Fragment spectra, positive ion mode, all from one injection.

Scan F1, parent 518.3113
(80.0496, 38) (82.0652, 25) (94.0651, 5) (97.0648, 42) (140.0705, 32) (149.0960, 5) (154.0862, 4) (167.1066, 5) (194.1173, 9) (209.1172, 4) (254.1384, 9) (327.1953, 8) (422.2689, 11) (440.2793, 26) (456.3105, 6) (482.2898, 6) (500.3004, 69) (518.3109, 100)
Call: Composition C29H44NO7+; not identified further. tR 9.5 min.
Assigned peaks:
518.3109 = C29H44NO7+ precursor
500.3004 = C29H42NO6+
482.2898 = C29H40NO5+
456.3105 = C28H42NO4+
440.2793 = C27H38NO4+
422.2689 = C27H36NO3+
327.1953 = C21H27O3+
254.1384 = C13H20NO4+
209.1172 = C12H17O3+
194.1173 = C11H16NO2+
167.1066 = C10H15O2+
154.0862 = C8H12NO2+
149.0960 = C10H13O+
140.0705 = C7H10NO2+
97.0648 = C6H9O+
94.0651 = C6H8N+
82.0652 = C5H8N+
80.0496 = C5H6N+

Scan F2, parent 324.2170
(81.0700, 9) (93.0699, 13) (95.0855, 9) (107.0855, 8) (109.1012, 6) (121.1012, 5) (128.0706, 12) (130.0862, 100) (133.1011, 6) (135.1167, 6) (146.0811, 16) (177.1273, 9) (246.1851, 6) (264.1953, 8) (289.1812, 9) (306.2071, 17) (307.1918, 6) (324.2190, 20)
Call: Composition C18H30NO4+; not identified further. tR 9.5 min.
Assigned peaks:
324.2190 = C18H30NO4+ precursor
306.2071 = C18H28NO3+
264.1953 = C16H26NO2+
246.1851 = C16H24NO+
177.1273 = C12H17O+
146.0811 = C6H12NO3+
135.1167 = C10H15+
133.1011 = C10H13+
130.0862 = C6H12NO2+
128.0706 = C6H10NO2+
109.1012 = C8H13+
107.0855 = C8H11+
95.0855 = C7H11+
93.0699 = C7H9+
81.0700 = C6H9+

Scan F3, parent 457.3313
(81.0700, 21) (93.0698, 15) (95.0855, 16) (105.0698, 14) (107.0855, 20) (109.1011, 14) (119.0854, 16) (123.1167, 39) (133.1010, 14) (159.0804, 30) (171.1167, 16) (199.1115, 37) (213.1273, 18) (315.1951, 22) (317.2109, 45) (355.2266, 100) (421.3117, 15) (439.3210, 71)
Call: Composition C29H45O4+; not identified further. tR 9.4 min.
Assigned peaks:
439.3210 = C29H43O3+
355.2266 = C23H31O3+
317.2109 = C20H29O3+
315.1951 = C20H27O3+
213.1273 = C15H17O+
199.1115 = C14H15O+
171.1167 = C13H15+
159.0804 = C11H11O+
133.1010 = C10H13+
123.1167 = C9H15+
119.0854 = C9H11+
109.1011 = C8H13+
107.0855 = C8H11+
105.0698 = C8H9+
95.0855 = C7H11+
93.0698 = C7H9+
81.0700 = C6H9+

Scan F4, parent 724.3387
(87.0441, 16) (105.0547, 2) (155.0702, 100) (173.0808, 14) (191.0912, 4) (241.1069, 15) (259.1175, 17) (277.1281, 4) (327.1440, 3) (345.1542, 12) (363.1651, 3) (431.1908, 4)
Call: Ion C32H54NO17+, likely [M+NH4]+ of C32H50O17; structure open. Likely class: Carboxylic acids and derivatives. tR 9.4 min.
Candidates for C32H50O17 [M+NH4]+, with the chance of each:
CC(O)CC(=O)OC(C)CC(=O)OC(C)CC(=O)OC(C)CC(=O)OC(C)CC(=O)OC(C)CC(=O)OC(C)CC(=O)OC(C)CC(=O)O (in silico) (24%)
something else (76%)
Assigned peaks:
345.1542 = C16H25O8+
277.1281 = C12H21O7+
259.1175 = C12H19O6+
241.1069 = C12H17O5+
191.0912 = C8H15O5+
173.0808 = C8H13O4+
155.0702 = C8H11O3+
87.0441 = C4H7O2+

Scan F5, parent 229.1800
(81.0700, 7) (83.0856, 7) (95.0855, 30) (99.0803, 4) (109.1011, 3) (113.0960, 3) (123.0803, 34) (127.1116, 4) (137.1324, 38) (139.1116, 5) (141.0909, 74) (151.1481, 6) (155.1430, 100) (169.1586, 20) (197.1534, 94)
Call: Ion C13H25O3+, likely [M+H]+ of C13H24O3; structure open. tR 9.6 min.
Assigned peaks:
197.1534 = C12H21O2+
169.1586 = C11H21O+
155.1430 = C10H19O+
151.1481 = C11H19+
141.0909 = C8H13O2+
139.1116 = C9H15O+
137.1324 = C10H17+
123.0803 = C8H11O+
99.0803 = C6H11O+
95.0855 = C7H11+
83.0856 = C6H11+
81.0700 = C6H9+

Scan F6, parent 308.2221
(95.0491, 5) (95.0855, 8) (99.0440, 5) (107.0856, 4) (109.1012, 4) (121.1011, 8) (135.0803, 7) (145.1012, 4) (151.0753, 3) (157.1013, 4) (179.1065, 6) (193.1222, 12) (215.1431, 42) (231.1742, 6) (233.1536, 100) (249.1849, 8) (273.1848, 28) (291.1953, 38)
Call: Composition C18H30NO3+; not identified further. tR 9.4 min.
Assigned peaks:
291.1953 = C18H27O3+
273.1848 = C18H25O2+
249.1849 = C16H25O2+
233.1536 = C15H21O2+
231.1742 = C16H23O+
215.1431 = C15H19O+
193.1222 = C12H17O2+
179.1065 = C11H15O2+
145.1012 = C11H13+
135.0803 = C9H11O+
109.1012 = C8H13+
99.0440 = C5H7O2+
95.0855 = C7H11+
95.0491 = C6H7O+

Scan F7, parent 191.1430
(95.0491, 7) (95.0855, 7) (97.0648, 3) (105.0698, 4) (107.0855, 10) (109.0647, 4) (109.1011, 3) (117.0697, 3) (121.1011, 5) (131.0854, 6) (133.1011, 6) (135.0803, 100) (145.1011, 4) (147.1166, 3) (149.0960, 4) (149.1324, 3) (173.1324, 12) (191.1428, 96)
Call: Composition C13H19O+; not identified further. tR 9.5 min.
Assigned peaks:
191.1428 = C13H19O+ precursor
173.1324 = C13H17+
135.0803 = C9H11O+
133.1011 = C10H13+
131.0854 = C10H11+
107.0855 = C8H11+
95.0855 = C7H11+
95.0491 = C6H7O+

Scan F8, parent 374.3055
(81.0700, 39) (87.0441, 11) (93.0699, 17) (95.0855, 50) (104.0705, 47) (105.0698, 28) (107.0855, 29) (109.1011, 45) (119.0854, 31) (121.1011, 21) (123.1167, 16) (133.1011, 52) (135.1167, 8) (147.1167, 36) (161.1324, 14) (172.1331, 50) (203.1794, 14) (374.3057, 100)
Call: Ion formula probably C24H40NO2+. tR 9.5 min.
Assigned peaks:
374.3057 = C24H40NO2+ precursor
203.1794 = C15H23+
172.1331 = C9H18NO2+
161.1324 = C12H17+
147.1167 = C11H15+
135.1167 = C10H15+
133.1011 = C10H13+
123.1167 = C9H15+
119.0854 = C9H11+
109.1011 = C8H13+
107.0855 = C8H11+
105.0698 = C8H9+
104.0705 = C4H10NO2+
95.0855 = C7H11+
93.0699 = C7H9+
87.0441 = C4H7O2+
81.0700 = C6H9+

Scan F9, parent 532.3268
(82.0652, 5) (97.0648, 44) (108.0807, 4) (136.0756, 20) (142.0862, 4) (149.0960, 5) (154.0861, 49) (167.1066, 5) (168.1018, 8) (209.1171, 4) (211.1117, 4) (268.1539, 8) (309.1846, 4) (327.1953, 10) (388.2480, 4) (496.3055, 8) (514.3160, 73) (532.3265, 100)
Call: Ion C30H46NO7+, likely [M+H]+ of C30H45NO7; structure open. tR 9.5 min.
Assigned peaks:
532.3265 = C30H46NO7+ precursor
514.3160 = C30H44NO6+
496.3055 = C30H42NO5+
388.2480 = C23H34NO4+
327.1953 = C21H27O3+
309.1846 = C21H25O2+
268.1539 = C14H22NO4+
211.1117 = C15H15O+
209.1171 = C12H17O3+
168.1018 = C9H14NO2+
167.1066 = C10H15O2+
154.0861 = C8H12NO2+
149.0960 = C10H13O+
142.0862 = C7H12NO2+
136.0756 = C8H10NO+
108.0807 = C7H10N+
97.0648 = C6H9O+
82.0652 = C5H8N+

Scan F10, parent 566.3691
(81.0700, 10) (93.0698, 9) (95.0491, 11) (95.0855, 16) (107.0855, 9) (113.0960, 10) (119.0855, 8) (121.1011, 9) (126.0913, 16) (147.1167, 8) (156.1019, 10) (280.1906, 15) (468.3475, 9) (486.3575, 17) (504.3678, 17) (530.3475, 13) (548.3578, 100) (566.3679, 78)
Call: Ion formula probably C31H52NO8+. tR 9.6 min.
Assigned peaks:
566.3679 = C31H52NO8+ precursor
548.3578 = C31H50NO7+
530.3475 = C31H48NO6+
504.3678 = C30H50NO5+
486.3575 = C30H48NO4+
468.3475 = C30H46NO3+
280.1906 = C16H26NO3+
156.1019 = C8H14NO2+
147.1167 = C11H15+
126.0913 = C7H12NO+
119.0855 = C9H11+
113.0960 = C7H13O+
107.0855 = C8H11+
95.0855 = C7H11+
95.0491 = C6H7O+
93.0698 = C7H9+
81.0700 = C6H9+

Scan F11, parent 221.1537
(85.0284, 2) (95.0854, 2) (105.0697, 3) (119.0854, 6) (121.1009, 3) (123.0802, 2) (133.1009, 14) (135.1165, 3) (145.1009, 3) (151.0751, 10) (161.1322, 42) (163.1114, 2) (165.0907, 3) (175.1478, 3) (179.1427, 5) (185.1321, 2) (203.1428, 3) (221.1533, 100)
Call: Composition C14H21O2+; not identified further. tR 9.6 min.
Assigned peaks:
221.1533 = C14H21O2+ precursor
203.1428 = C14H19O+
185.1321 = C14H17+
179.1427 = C12H19O+
175.1478 = C13H19+
165.0907 = C10H13O2+
163.1114 = C11H15O+
161.1322 = C12H17+
151.0751 = C9H11O2+
145.1009 = C11H13+
135.1165 = C10H15+
133.1009 = C10H13+
123.0802 = C8H11O+
119.0854 = C9H11+
105.0697 = C8H9+
95.0854 = C7H11+
85.0284 = C4H5O2+

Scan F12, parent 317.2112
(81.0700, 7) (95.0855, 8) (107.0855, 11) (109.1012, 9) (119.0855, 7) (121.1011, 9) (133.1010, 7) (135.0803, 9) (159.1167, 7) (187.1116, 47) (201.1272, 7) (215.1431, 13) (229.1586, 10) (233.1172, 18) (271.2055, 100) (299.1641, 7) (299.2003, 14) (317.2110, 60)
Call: Composition C20H29O3+; not identified further. tR 9.5 min.
Assigned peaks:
317.2110 = C20H29O3+ precursor
299.2003 = C20H27O2+
271.2055 = C19H27O+
233.1172 = C14H17O3+
229.1586 = C16H21O+
215.1431 = C15H19O+
201.1272 = C14H17O+
187.1116 = C13H15O+
159.1167 = C12H15+
135.0803 = C9H11O+
133.1010 = C10H13+
119.0855 = C9H11+
109.1012 = C8H13+
107.0855 = C8H11+
95.0855 = C7H11+
81.0700 = C6H9+

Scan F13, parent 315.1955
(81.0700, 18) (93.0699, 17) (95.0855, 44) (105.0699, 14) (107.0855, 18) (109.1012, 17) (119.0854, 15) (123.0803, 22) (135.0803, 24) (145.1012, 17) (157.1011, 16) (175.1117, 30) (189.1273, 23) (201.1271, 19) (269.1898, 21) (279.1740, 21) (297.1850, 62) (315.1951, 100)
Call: Composition C20H27O3+; not identified further. tR 9.3 min.
Assigned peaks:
315.1951 = C20H27O3+ precursor
297.1850 = C20H25O2+
279.1740 = C20H23O+
269.1898 = C19H25O+
201.1271 = C14H17O+
189.1273 = C13H17O+
175.1117 = C12H15O+
157.1011 = C12H13+
145.1012 = C11H13+
135.0803 = C9H11O+
123.0803 = C8H11O+
119.0854 = C9H11+
109.1012 = C8H13+
107.0855 = C8H11+
105.0699 = C8H9+
95.0855 = C7H11+
93.0699 = C7H9+
81.0700 = C6H9+

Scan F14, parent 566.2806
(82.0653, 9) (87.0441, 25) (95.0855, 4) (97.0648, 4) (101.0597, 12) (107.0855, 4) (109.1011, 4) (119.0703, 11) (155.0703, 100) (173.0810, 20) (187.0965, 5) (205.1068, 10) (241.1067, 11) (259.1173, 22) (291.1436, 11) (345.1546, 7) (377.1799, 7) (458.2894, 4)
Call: Composition C25H44NO13+; not identified further. Likely class: Carboxylic acids and derivatives. tR 9.3 min.
Assigned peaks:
377.1799 = C17H29O9+
345.1546 = C16H25O8+
291.1436 = C13H23O7+
259.1173 = C12H19O6+
241.1067 = C12H17O5+
205.1068 = C9H17O5+
187.0965 = C9H15O4+
173.0810 = C8H13O4+
155.0703 = C8H11O3+
119.0703 = C5H11O3+
109.1011 = C8H13+
101.0597 = C5H9O2+
87.0441 = C4H7O2+

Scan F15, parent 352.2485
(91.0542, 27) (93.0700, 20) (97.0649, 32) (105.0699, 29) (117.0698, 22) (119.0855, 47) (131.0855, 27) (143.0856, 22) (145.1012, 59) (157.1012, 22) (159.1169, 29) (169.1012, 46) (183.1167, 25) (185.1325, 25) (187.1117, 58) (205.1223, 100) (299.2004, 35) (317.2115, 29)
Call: Ion C20H34NO4+, likely [M+NH4]+ of C20H30O4; structure open. tR 9.3 min.
Assigned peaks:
317.2115 = C20H29O3+
299.2004 = C20H27O2+
205.1223 = C13H17O2+
187.1117 = C13H15O+
185.1325 = C14H17+
183.1167 = C14H15+
169.1012 = C13H13+
159.1169 = C12H15+
157.1012 = C12H13+
145.1012 = C11H13+
143.0856 = C11H11+
131.0855 = C10H11+
119.0855 = C9H11+
117.0698 = C9H9+
105.0699 = C8H9+
97.0649 = C6H9O+
93.0700 = C7H9+
91.0542 = C7H7+

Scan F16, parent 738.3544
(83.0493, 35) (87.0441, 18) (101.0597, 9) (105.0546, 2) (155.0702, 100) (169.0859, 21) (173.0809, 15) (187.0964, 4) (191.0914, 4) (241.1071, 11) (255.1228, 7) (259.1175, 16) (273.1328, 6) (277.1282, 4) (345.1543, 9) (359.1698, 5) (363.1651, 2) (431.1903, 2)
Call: Ion C33H56NO17+, likely [M+NH4]+ of C33H52O17; structure open. Likely class: Carboxylic acids and derivatives. tR 9.6 min.
Assigned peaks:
359.1698 = C17H27O8+
345.1543 = C16H25O8+
277.1282 = C12H21O7+
273.1328 = C13H21O6+
259.1175 = C12H19O6+
255.1228 = C13H19O5+
241.1071 = C12H17O5+
191.0914 = C8H15O5+
173.0809 = C8H13O4+
169.0859 = C9H13O3+
155.0702 = C8H11O3+
101.0597 = C5H9O2+
87.0441 = C4H7O2+
83.0493 = C5H7O+

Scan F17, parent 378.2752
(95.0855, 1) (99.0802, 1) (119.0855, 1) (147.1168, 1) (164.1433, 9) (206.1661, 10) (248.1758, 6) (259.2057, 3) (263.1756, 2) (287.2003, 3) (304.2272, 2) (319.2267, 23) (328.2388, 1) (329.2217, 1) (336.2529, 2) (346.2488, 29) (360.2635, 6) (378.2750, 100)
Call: Ion C21H36N3O3+, likely [M+H]+ of C21H35N3O3; structure open. tR 9.4 min.
Assigned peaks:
378.2750 = C21H36N3O3+ precursor
360.2635 = C21H34N3O2+
346.2488 = C20H32N3O2+
336.2529 = C20H34NO3+
328.2388 = C20H30N3O+
319.2267 = C20H31O3+
304.2272 = C19H30NO2+
287.2003 = C19H27O2+
263.1756 = C15H23N2O2+
259.2057 = C18H27O+
248.1758 = C14H22N3O+
206.1661 = C14H22O+•
164.1433 = C11H18N+
147.1168 = C11H15+
119.0855 = C9H11+
99.0802 = C6H11O+

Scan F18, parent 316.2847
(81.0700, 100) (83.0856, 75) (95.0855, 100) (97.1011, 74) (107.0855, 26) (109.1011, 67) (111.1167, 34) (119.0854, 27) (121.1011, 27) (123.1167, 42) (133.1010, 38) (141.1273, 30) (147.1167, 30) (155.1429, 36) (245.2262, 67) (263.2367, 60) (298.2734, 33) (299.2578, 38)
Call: Composition C18H38NO3+; not identified further. tR 9.5 min.
Assigned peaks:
299.2578 = C18H35O3+
298.2734 = C18H36NO2+
263.2367 = C18H31O+
245.2262 = C18H29+
155.1429 = C10H19O+
147.1167 = C11H15+
141.1273 = C9H17O+
133.1010 = C10H13+
123.1167 = C9H15+
119.0854 = C9H11+
111.1167 = C8H15+
109.1011 = C8H13+
107.0855 = C8H11+
97.1011 = C7H13+
95.0855 = C7H11+
83.0856 = C6H11+
81.0700 = C6H9+

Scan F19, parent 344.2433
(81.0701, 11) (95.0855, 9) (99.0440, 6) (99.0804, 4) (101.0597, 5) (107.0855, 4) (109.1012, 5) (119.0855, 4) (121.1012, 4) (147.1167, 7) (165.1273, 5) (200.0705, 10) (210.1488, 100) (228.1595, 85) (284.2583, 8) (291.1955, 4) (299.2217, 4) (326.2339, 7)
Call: Composition C18H34NO5+; not identified further. tR 9.4 min.
Assigned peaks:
228.1595 = C12H22NO3+
210.1488 = C12H20NO2+
165.1273 = C11H17O+
147.1167 = C11H15+
119.0855 = C9H11+
109.1012 = C8H13+
107.0855 = C8H11+
101.0597 = C5H9O2+
99.0440 = C5H7O2+
95.0855 = C7H11+
81.0701 = C6H9+

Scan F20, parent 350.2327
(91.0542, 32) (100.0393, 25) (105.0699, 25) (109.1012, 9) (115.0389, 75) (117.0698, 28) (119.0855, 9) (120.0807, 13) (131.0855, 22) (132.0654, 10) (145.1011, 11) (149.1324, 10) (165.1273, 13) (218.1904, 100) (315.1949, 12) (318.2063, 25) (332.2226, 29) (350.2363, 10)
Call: Composition C20H32NO4+; not identified further. tR 9.5 min.
Assigned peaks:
350.2363 = C20H32NO4+ precursor
332.2226 = C20H30NO3+
318.2063 = C19H28NO3+
315.1949 = C20H27O3+
218.1904 = C15H24N+
165.1273 = C11H17O+
149.1324 = C11H17+
145.1011 = C11H13+
132.0654 = C5H10NO3+
131.0855 = C10H11+
120.0807 = C8H10N+
119.0855 = C9H11+
117.0698 = C9H9+
115.0389 = C5H7O3+
109.1012 = C8H13+
105.0699 = C8H9+
100.0393 = C4H6NO2+
91.0542 = C7H7+

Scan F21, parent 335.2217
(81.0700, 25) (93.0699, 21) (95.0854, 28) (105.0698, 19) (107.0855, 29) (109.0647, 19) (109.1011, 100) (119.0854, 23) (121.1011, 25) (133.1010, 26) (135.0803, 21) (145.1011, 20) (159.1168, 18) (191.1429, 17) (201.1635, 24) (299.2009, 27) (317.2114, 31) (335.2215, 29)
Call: Composition C20H31O4+; not identified further. tR 9.5 min.
Assigned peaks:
335.2215 = C20H31O4+ precursor
317.2114 = C20H29O3+
299.2009 = C20H27O2+
201.1635 = C15H21+
191.1429 = C13H19O+
159.1168 = C12H15+
145.1011 = C11H13+
135.0803 = C9H11O+
133.1010 = C10H13+
119.0854 = C9H11+
109.1011 = C8H13+
109.0647 = C7H9O+
107.0855 = C8H11+
105.0698 = C8H9+
95.0854 = C7H11+
93.0699 = C7H9+
81.0700 = C6H9+

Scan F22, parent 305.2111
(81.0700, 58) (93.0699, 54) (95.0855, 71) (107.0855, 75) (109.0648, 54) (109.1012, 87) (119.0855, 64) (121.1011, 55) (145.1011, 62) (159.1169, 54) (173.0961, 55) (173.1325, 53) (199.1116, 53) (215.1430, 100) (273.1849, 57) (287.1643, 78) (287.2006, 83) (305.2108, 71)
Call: Ion C19H29O3+, likely [M+H]+ of C19H28O3; structure open. tR 9.4 min.
Assigned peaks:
305.2108 = C19H29O3+ precursor
287.2006 = C19H27O2+
273.1849 = C18H25O2+
215.1430 = C15H19O+
173.1325 = C13H17+
173.0961 = C12H13O+
159.1169 = C12H15+
145.1011 = C11H13+
119.0855 = C9H11+
109.1012 = C8H13+
109.0648 = C7H9O+
107.0855 = C8H11+
95.0855 = C7H11+
93.0699 = C7H9+
81.0700 = C6H9+

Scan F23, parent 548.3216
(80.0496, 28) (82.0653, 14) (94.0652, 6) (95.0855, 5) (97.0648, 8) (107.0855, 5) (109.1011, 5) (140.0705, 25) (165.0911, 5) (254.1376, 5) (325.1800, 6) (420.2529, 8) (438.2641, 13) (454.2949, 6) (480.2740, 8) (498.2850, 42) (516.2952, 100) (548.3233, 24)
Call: Composition C30H46NO8+; not identified further. tR 9.4 min.
Assigned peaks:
548.3233 = C30H46NO8+ precursor
516.2952 = C29H42NO7+
498.2850 = C29H40NO6+
480.2740 = C29H38NO5+
454.2949 = C28H40NO4+
438.2641 = C27H36NO4+
420.2529 = C27H34NO3+
325.1800 = C21H25O3+
165.0911 = C10H13O2+
140.0705 = C7H10NO2+
109.1011 = C8H13+
107.0855 = C8H11+
97.0648 = C6H9O+
95.0855 = C7H11+
94.0652 = C6H8N+
82.0653 = C5H8N+
80.0496 = C5H6N+

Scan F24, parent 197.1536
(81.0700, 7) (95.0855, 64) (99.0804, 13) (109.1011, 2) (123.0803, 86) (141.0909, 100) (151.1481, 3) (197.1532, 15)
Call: Composition C12H21O2+; not identified further. tR 9.5 min.
Assigned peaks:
197.1532 = C12H21O2+ precursor
141.0909 = C8H13O2+
123.0803 = C8H11O+
99.0804 = C6H11O+
95.0855 = C7H11+
81.0700 = C6H9+

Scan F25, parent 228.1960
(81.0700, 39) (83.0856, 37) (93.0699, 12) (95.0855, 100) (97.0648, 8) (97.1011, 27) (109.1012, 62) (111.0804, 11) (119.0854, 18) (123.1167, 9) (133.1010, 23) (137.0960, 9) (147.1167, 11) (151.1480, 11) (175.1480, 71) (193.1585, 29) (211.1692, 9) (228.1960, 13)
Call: Composition C13H26NO2+; not identified further. Likely class: Fatty Acyls. tR 9.4 min.
Assigned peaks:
228.1960 = C13H26NO2+ precursor
211.1692 = C13H23O2+
193.1585 = C13H21O+
175.1480 = C13H19+
151.1480 = C11H19+
147.1167 = C11H15+
133.1010 = C10H13+
123.1167 = C9H15+
119.0854 = C9H11+
111.0804 = C7H11O+
109.1012 = C8H13+
97.1011 = C7H13+
97.0648 = C6H9O+
95.0855 = C7H11+
93.0699 = C7H9+
83.0856 = C6H11+
81.0700 = C6H9+

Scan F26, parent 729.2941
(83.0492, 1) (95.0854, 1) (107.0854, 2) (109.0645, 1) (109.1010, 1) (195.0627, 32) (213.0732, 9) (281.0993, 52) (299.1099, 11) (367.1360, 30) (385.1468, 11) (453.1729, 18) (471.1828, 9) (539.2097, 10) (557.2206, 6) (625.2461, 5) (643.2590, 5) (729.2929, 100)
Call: Ion C32H50NaO17+, likely [M+Na]+ of C32H50O17; structure open. Likely class: Carboxylic acids and derivatives. tR 9.4 min.
Candidates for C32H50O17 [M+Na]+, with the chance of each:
CC(O)CC(=O)OC(C)CC(=O)OC(C)CC(=O)OC(C)CC(=O)OC(C)CC(=O)OC(C)CC(=O)OC(C)CC(=O)OC(C)CC(=O)O (in silico) (21%)
CCC(O)C(=O)OC(CC)C(=O)OC(CC)C(=O)OC(CC)C(=O)OC(CC)C(=O)OC(CC)C(=O)OC(CC)C(=O)OC(CC)C(=O)O (7%)
something else (72%)
Assigned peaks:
729.2929 = C32H50NaO17+ precursor
643.2590 = C30H43O15+
625.2461 = C28H42NaO14+
557.2206 = C24H38NaO13+
539.2097 = C24H36NaO12+
471.1828 = C20H32NaO11+
453.1729 = C20H30NaO10+
385.1468 = C16H26NaO9+
367.1360 = C16H24NaO8+
299.1099 = C12H20NaO7+
281.0993 = C12H18NaO6+
213.0732 = C8H14NaO5+
195.0627 = C8H12NaO4+

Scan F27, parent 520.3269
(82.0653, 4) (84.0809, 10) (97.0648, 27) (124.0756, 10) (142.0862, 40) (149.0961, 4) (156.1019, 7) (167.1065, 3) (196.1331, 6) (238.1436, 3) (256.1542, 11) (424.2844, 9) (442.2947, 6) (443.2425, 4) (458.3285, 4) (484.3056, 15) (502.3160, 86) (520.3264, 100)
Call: Composition C29H46NO7+; not identified further. tR 9.6 min.
Assigned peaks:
520.3264 = C29H46NO7+ precursor
502.3160 = C29H44NO6+
484.3056 = C29H42NO5+
443.2425 = C26H35O6+
442.2947 = C27H40NO4+
424.2844 = C27H38NO3+
256.1542 = C13H22NO4+
196.1331 = C11H18NO2+
167.1065 = C10H15O2+
156.1019 = C8H14NO2+
149.0961 = C10H13O+
142.0862 = C7H12NO2+
124.0756 = C7H10NO+
97.0648 = C6H9O+
84.0809 = C5H10N+
82.0653 = C5H8N+

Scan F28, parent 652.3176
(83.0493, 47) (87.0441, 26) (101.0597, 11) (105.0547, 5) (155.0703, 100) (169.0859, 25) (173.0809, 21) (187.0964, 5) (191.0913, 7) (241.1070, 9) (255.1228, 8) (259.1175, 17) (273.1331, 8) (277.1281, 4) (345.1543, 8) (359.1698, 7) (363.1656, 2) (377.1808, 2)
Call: Ion C29H50NO15+, likely [M+NH4]+ of C29H46O15; structure open. Likely class: Carboxylic acids and derivatives. tR 9.3 min.
Assigned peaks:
359.1698 = C17H27O8+
345.1543 = C16H25O8+
277.1281 = C12H21O7+
273.1331 = C13H21O6+
259.1175 = C12H19O6+
255.1228 = C13H19O5+
241.1070 = C12H17O5+
191.0913 = C8H15O5+
187.0964 = C9H15O4+
173.0809 = C8H13O4+
169.0859 = C9H13O3+
155.0703 = C8H11O3+
105.0547 = C4H9O3+
101.0597 = C5H9O2+
87.0441 = C4H7O2+
83.0493 = C5H7O+

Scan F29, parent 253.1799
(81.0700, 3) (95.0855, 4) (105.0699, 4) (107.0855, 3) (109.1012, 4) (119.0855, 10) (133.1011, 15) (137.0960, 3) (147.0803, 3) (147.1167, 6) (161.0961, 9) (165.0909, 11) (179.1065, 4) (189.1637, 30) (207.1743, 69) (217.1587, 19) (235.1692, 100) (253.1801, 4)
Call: Ion C15H25O3+, likely [M+H]+ of C15H24O3; structure open. tR 9.3 min.
Assigned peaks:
253.1801 = C15H25O3+ precursor
235.1692 = C15H23O2+
217.1587 = C15H21O+
207.1743 = C14H23O+
189.1637 = C14H21+
165.0909 = C10H13O2+
147.1167 = C11H15+
133.1011 = C10H13+
119.0855 = C9H11+
109.1012 = C8H13+
105.0699 = C8H9+
95.0855 = C7H11+

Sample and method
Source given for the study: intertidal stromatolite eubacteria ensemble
Mass spectrometer: Q Exactive
Extract: methanol (100%)
Setting: stromatolite barrage pool
Material: pool water (dissolved organic matter)
Method: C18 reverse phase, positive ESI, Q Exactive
Site: S7
Study: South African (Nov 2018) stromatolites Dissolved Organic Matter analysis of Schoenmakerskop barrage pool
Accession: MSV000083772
